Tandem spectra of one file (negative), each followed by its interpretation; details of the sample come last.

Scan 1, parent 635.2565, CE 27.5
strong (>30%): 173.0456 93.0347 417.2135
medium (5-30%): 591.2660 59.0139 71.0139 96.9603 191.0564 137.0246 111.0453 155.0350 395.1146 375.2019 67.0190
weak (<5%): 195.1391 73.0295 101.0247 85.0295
Ion formula C28H43O16-; adduct and structure open. Confidence 1.00.
Peaks:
  59.0139 C2H3O2-
  67.0190 C4H3O-
  71.0139 C3H3O2-
  73.0295 C3H5O2-
  93.0347 C6H5O-
  101.0247 C4H5O3-
  111.0453 C6H7O2-
  137.0246 C7H5O3-
  155.0350 C7H7O4-
  173.0456 C7H9O5-
  191.0564 C7H11O6-
  195.1391 C12H19O2-
  417.2135 C20H33O9-
  591.2660 C27H43O14- (loss of CO2)

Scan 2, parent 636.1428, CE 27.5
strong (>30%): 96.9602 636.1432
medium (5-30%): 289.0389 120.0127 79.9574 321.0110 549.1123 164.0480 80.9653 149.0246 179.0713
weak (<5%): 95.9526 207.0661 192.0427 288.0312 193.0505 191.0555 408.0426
No confident match or formula.

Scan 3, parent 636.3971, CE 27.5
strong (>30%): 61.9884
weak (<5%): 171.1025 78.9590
Not annotated.

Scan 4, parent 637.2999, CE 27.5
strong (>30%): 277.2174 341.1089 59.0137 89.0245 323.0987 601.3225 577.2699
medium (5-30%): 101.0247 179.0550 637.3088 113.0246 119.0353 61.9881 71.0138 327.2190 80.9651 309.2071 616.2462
Ion formula C30H50ClO12-; adduct and structure open. Confidence 0.95.
Peaks:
  59.0137 C2H3O2-
  71.0138 C3H3O2-
  89.0245 C3H5O3-
  101.0247 C4H5O3-
  113.0246 C5H5O3-
  119.0353 C4H7O4-
  277.2174 C18H29O2-
  309.2071 C18H29O4-
  323.0987 C12H19O10-
  327.2190 C18H31O5-
  341.1089 C12H21O11-
  601.3225 C30H49O12- (loss of HCl)
  637.3088 precursor

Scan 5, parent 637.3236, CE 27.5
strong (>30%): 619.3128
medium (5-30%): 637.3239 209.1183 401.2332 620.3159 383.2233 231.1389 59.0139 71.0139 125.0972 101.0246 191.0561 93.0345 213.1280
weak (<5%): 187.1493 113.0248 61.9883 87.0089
Best ion formula, uncertain: C33H49O12-. Confidence 0.56.
Peaks:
  59.0139 C2H3O2-
  71.0139 C3H3O2-
  87.0089 C3H3O3-
  93.0345 C6H5O-
  101.0246 C4H5O3-
  113.0248 C5H5O3-
  125.0972 C8H13O-
  187.1493 C14H19-
  191.0561 C7H11O6-
  209.1183 C12H17O3-
  213.1280 C15H17O-
  231.1389 C15H19O2-
  383.2233 C24H31O4-
  401.2332 C24H33O5-
  619.3128 C33H47O11- (loss of H2O)
  637.3239 precursor

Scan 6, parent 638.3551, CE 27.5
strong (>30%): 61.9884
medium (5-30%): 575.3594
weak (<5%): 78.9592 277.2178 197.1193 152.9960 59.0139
No annotation.

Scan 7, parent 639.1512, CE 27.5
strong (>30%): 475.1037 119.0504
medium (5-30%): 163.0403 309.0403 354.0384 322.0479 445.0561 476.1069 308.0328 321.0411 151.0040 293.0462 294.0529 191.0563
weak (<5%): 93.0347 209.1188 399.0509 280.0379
Not annotated.

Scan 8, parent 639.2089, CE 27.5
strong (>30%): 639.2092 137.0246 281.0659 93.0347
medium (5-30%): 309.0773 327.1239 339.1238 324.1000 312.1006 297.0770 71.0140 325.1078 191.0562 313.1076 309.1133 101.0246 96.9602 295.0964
C33H35O13-; most likely C33H36O13 as [M-H]-. No structure assigned. Class: 2-arylbenzofuran flavonoids. Confidence 0.94.
Peaks:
  71.0140 C3H3O2-
  93.0347 C6H5O-
  101.0246 C4H5O3-
  137.0246 C7H5O3-
  191.0562 C7H11O6-
  297.0770 C17H13O5-
  309.0773 C18H13O5-
  309.1133 C19H17O4-
  312.1006 C18H16O5-•
  327.1239 C19H19O5-
  339.1238 C20H19O5-
  639.2092 precursor

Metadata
Study organism: Juncus setchuensis
Acquired on: Q Exactive
Dataset: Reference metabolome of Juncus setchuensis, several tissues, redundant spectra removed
